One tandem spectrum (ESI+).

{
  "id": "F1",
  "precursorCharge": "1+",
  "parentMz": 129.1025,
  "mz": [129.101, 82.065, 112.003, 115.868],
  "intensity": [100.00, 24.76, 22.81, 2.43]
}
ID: C6H13N2O+; most likely C6H12N2O as [M+H]+. No structure assigned. Retention 6.4 min.
Peak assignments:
129.101 C6H13N2O+ precursor
82.065 C5H8N+

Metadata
MS platform: maXis
Run type: blank
Method: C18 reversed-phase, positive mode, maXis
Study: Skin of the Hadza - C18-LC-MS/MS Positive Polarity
